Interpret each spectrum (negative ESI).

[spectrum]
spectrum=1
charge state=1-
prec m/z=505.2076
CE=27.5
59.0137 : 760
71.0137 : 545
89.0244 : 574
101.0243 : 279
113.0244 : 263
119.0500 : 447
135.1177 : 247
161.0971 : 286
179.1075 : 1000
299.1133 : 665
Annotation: Ion C26H33O10-, likely [M-H]- of C26H34O10; structure open. (p = 0.93).
Peaks: 59.0137 C2H3O2-; 71.0137 C3H3O2-; 89.0244 C3H5O3-; 101.0243 C4H5O3-; 113.0244 C5H5O3-; 119.0500 C8H7O-; 135.1177 C10H15-; 161.0971 C11H13O-; 179.1075 C11H15O2-

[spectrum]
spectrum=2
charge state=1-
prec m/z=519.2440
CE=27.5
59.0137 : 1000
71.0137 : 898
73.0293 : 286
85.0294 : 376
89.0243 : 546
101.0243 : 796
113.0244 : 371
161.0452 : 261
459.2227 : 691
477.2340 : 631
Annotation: Ion formula C24H39O12-; adduct and structure open. (p = 1.00).
Peaks: 59.0137 C2H3O2-; 71.0137 C3H3O2-; 73.0293 C3H5O2-; 85.0294 C4H5O2-; 89.0243 C3H5O3-; 101.0243 C4H5O3-; 113.0244 C5H5O3-; 161.0452 C6H9O5-; 477.2340 C22H37O11- (C2H2O lost)

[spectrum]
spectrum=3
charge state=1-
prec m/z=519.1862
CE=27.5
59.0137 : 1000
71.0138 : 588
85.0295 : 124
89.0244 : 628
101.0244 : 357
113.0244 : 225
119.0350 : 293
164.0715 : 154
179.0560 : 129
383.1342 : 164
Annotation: Ion C26H31O11-, likely [M-H]- of C26H32O11; structure open. (p = 0.98).
Peaks: 59.0137 C2H3O2-; 71.0138 C3H3O2-; 85.0295 C4H5O2-; 89.0244 C3H5O3-; 101.0244 C4H5O3-; 113.0244 C5H5O3-; 119.0350 C4H7O4-; 179.0560 C6H11O6-

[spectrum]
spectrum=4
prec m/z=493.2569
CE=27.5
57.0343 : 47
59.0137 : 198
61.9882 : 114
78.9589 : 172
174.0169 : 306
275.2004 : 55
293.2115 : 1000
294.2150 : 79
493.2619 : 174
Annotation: Unknown.

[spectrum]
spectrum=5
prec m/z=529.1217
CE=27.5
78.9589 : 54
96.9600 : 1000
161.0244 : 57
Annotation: No annotation.

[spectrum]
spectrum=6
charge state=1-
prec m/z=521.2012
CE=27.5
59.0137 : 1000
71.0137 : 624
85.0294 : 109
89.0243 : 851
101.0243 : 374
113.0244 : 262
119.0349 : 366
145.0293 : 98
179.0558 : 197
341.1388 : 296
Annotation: Ion C26H33O11-, likely [M-H]- of C26H34O11; structure open. Class: Lignan glycosides. (p = 1.00).
Peaks: 59.0137 C2H3O2-; 71.0137 C3H3O2-; 85.0294 C4H5O2-; 89.0243 C3H5O3-; 101.0243 C4H5O3-; 113.0244 C5H5O3-; 119.0349 C4H7O4-; 145.0293 C9H5O2-; 179.0558 C6H11O6-

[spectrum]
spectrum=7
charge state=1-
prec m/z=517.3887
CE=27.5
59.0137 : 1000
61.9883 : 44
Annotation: Ion formula C32H53O5-; adduct and structure open. (p = 0.97).
Peaks: 59.0137 C2H3O2-

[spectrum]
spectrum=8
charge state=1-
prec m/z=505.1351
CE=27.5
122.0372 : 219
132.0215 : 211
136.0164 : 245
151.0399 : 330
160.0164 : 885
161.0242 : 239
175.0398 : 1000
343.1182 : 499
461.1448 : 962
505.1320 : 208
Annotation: Ion C24H25O12-, likely [M-H]- of C24H26O12; structure open. (p = 0.92).
Peaks: 122.0372 C7H6O2-•; 136.0164 C7H4O3-•; 151.0399 C8H7O3-; 161.0242 C9H5O3-; 175.0398 C10H7O3-; 505.1320 C24H25O12- (precursor)

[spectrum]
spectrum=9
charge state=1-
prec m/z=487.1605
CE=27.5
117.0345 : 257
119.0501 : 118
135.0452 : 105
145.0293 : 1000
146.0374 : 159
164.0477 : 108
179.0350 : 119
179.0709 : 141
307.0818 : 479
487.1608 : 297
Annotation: Ion C25H27O10-, likely [M-H]- of C25H28O10; structure open. (p = 0.99).
Peaks: 117.0345 C8H5O-; 119.0501 C8H7O-; 135.0452 C8H7O2-; 145.0293 C9H5O2-; 146.0374 C9H6O2-•; 164.0477 C9H8O3-•; 179.0350 C9H7O4-; 179.0709 C10H11O3-; 487.1608 C25H27O10- (precursor)

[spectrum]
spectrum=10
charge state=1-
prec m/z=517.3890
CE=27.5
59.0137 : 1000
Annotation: Ion formula C32H53O5-; adduct and structure open. (p = 0.97).
Peaks: 59.0137 C2H3O2-

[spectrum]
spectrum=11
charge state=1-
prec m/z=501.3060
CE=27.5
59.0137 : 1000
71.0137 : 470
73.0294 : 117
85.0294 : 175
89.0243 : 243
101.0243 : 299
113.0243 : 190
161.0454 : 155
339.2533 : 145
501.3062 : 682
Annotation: Ion formula C26H45O9-; adduct and structure open. (p = 0.98).
Peaks: 59.0137 C2H3O2-; 71.0137 C3H3O2-; 73.0294 C3H5O2-; 85.0294 C4H5O2-; 89.0243 C3H5O3-; 101.0243 C4H5O3-; 113.0243 C5H5O3-; 161.0454 C6H9O5-; 501.3062 C26H45O9- (precursor)

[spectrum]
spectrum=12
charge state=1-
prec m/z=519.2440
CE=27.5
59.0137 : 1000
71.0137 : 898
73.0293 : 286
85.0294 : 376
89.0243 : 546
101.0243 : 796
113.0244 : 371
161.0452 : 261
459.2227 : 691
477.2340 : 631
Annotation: Ion formula C24H39O12-; adduct and structure open. (p = 1.00).
Peaks: 59.0137 C2H3O2-; 71.0137 C3H3O2-; 73.0293 C3H5O2-; 85.0294 C4H5O2-; 89.0243 C3H5O3-; 101.0243 C4H5O3-; 113.0244 C5H5O3-; 161.0452 C6H9O5-; 477.2340 C22H37O11- (C2H2O lost)

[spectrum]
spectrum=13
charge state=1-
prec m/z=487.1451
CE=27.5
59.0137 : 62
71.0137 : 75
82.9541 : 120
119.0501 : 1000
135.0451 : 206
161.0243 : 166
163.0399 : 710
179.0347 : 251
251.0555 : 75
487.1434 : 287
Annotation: Ion C21H27O13-, likely [M-H]- of C21H28O13; structure open. (p = 0.99).
Peaks: 59.0137 C2H3O2-; 71.0137 C3H3O2-; 119.0501 C8H7O-; 135.0451 C8H7O2-; 161.0243 C9H5O3-; 163.0399 C9H7O3-; 179.0347 C9H7O4-; 487.1434 C21H27O13- (precursor)

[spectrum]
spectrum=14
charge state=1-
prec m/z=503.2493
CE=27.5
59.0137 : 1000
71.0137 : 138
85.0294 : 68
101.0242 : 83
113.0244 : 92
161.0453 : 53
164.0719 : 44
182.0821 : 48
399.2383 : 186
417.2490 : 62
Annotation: Ion C24H39O11-, likely [M-H]- of C24H40O11; structure open. (p = 0.93).
Peaks: 59.0137 C2H3O2-; 71.0137 C3H3O2-; 85.0294 C4H5O2-; 101.0242 C4H5O3-; 113.0244 C5H5O3-; 161.0453 C6H9O5-; 417.2490 C21H37O8- (C3H2O3 lost)

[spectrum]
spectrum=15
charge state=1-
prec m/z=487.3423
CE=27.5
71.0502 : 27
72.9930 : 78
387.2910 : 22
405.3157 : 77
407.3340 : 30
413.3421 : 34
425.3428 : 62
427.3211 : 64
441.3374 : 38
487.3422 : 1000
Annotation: Ion formula C30H47O5-; adduct and structure open. (p = 1.00).
Peaks: 71.0502 C4H7O-; 72.9930 C2HO3-; 387.2910 C25H39O3- (C5H8O2 lost); 407.3340 C29H43O- (CH4O4 lost); 413.3421 C28H45O2- (C2H2O3 lost); 425.3428 C29H45O2- (CH2O3 lost); 441.3374 C29H45O3- (CH2O2 lost); 487.3422 C30H47O5- (precursor)

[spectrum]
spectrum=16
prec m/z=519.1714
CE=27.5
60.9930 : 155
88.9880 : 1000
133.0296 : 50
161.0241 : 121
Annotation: Not annotated.

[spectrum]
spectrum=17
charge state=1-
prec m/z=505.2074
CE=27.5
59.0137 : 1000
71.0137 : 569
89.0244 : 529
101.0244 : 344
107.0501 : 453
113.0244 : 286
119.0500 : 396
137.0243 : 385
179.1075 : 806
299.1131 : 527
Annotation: Ion C26H33O10-, likely [M-H]- of C26H34O10; structure open. (p = 0.92).
Peaks: 59.0137 C2H3O2-; 71.0137 C3H3O2-; 89.0244 C3H5O3-; 101.0244 C4H5O3-; 107.0501 C7H7O-; 113.0244 C5H5O3-; 119.0500 C8H7O-; 137.0243 C7H5O3-; 179.1075 C11H15O2-

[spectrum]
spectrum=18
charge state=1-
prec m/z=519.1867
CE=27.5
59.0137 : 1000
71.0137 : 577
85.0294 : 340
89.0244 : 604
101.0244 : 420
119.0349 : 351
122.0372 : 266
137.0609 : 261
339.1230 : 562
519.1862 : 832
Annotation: Ion C26H31O11-, likely [M-H]- of C26H32O11; structure open. (p = 0.95).
Peaks: 59.0137 C2H3O2-; 71.0137 C3H3O2-; 85.0294 C4H5O2-; 89.0244 C3H5O3-; 101.0244 C4H5O3-; 119.0349 C4H7O4-; 122.0372 C7H6O2-•; 137.0609 C8H9O2-; 519.1862 C26H31O11- (precursor)

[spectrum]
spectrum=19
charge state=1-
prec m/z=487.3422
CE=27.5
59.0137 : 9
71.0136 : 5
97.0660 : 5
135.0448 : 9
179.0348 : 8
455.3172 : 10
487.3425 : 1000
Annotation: Ion formula C30H47O5-; adduct and structure open. (p = 0.96).
Peaks: 59.0137 C2H3O2-; 71.0136 C3H3O2-; 97.0660 C6H9O-; 135.0448 C8H7O2-; 179.0348 C9H7O4-; 455.3172 C29H43O4- (CH4O lost); 487.3425 C30H47O5- (precursor)

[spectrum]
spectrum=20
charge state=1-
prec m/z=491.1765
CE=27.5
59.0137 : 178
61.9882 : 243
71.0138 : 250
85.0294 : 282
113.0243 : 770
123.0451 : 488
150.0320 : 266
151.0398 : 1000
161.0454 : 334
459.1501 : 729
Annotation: Ion formula C21H31O13-; adduct and structure open. (p = 1.00).
Peaks: 59.0137 C2H3O2-; 71.0138 C3H3O2-; 85.0294 C4H5O2-; 113.0243 C5H5O3-; 123.0451 C7H7O2-; 150.0320 C8H6O3-•; 151.0398 C8H7O3-; 161.0454 C6H9O5-

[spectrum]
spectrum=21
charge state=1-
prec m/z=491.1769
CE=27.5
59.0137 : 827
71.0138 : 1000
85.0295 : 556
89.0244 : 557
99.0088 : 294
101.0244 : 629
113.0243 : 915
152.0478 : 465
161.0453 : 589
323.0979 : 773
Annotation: Ion formula C21H31O13-; adduct and structure open. (p = 1.00).
Peaks: 59.0137 C2H3O2-; 71.0138 C3H3O2-; 85.0295 C4H5O2-; 89.0244 C3H5O3-; 99.0088 C4H3O3-; 101.0244 C4H5O3-; 113.0243 C5H5O3-; 152.0478 C8H8O3-•; 161.0453 C6H9O5-

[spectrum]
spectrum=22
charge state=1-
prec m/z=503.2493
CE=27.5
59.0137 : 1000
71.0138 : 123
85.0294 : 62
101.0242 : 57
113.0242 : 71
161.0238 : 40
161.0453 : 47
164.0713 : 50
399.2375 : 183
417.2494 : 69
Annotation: Ion C24H39O11-, likely [M-H]- of C24H40O11; structure open. (p = 0.93).
Peaks: 59.0137 C2H3O2-; 71.0138 C3H3O2-; 85.0294 C4H5O2-; 101.0242 C4H5O3-; 113.0242 C5H5O3-; 161.0453 C6H9O5-; 417.2494 C21H37O8- (C3H2O3 lost)

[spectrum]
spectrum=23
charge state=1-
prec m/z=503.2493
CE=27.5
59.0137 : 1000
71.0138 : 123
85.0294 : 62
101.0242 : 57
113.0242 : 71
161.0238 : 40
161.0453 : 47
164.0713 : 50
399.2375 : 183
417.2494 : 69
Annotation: Ion C24H39O11-, likely [M-H]- of C24H40O11; structure open. (p = 0.93).
Peaks: 59.0137 C2H3O2-; 71.0138 C3H3O2-; 85.0294 C4H5O2-; 101.0242 C4H5O3-; 113.0242 C5H5O3-; 161.0453 C6H9O5-; 417.2494 C21H37O8- (C3H2O3 lost)

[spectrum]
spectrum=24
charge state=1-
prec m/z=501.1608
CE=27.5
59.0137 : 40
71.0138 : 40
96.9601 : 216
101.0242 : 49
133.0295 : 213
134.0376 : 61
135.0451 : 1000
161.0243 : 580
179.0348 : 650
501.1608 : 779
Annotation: Ion C22H29O13-, likely [M-H]- of C22H30O13; structure open. (p = 0.91).
Peaks: 59.0137 C2H3O2-; 71.0138 C3H3O2-; 101.0242 C4H5O3-; 133.0295 C8H5O2-; 135.0451 C8H7O2-; 161.0243 C9H5O3-; 179.0348 C9H7O4-; 501.1608 C22H29O13- (precursor)

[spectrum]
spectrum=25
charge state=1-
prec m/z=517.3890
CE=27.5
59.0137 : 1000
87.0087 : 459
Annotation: Ion formula C32H53O5-; adduct and structure open. (p = 0.97).
Peaks: 59.0137 C2H3O2-; 87.0087 C3H3O3-

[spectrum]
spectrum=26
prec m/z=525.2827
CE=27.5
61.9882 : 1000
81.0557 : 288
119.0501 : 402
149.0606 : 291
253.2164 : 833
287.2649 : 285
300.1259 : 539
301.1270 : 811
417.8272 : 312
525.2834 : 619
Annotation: Unassigned.

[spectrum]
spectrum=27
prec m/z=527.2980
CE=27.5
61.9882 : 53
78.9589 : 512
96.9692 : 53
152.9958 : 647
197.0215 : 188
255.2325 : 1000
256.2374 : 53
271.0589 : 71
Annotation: Unassigned.

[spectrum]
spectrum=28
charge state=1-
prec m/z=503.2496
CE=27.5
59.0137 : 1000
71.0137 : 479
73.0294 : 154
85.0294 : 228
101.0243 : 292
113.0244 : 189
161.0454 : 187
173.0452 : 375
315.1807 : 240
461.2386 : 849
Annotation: Ion formula C24H39O11-; adduct and structure open. (p = 0.98).
Peaks: 59.0137 C2H3O2-; 71.0137 C3H3O2-; 73.0294 C3H5O2-; 85.0294 C4H5O2-; 101.0243 C4H5O3-; 113.0244 C5H5O3-; 161.0454 C6H9O5-; 173.0452 C7H9O5-

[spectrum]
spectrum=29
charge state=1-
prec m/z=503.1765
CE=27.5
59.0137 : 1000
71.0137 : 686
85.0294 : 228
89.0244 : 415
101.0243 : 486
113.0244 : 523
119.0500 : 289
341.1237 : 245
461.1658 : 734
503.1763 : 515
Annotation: Ion C22H31O13-, likely [M-H]- of C22H32O13; structure open. (p = 0.99).
Peaks: 59.0137 C2H3O2-; 71.0137 C3H3O2-; 85.0294 C4H5O2-; 89.0244 C3H5O3-; 101.0243 C4H5O3-; 113.0244 C5H5O3-; 119.0500 C8H7O-; 503.1763 C22H31O13- (precursor)

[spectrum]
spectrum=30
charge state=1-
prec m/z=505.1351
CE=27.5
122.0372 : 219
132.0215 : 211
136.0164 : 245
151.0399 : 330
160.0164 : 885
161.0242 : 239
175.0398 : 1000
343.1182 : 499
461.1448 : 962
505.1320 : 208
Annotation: Ion C24H25O12-, likely [M-H]- of C24H26O12; structure open. (p = 0.92).
Peaks: 122.0372 C7H6O2-•; 136.0164 C7H4O3-•; 151.0399 C8H7O3-; 161.0242 C9H5O3-; 175.0398 C10H7O3-; 505.1320 C24H25O12- (precursor)

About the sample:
Species named by the depositors: Osmanthus fragrans
Mass spectrometer: Q Exactive
Data set: Reference metabolome of Osmanthus fragrans, several tissues, redundant spectra removed
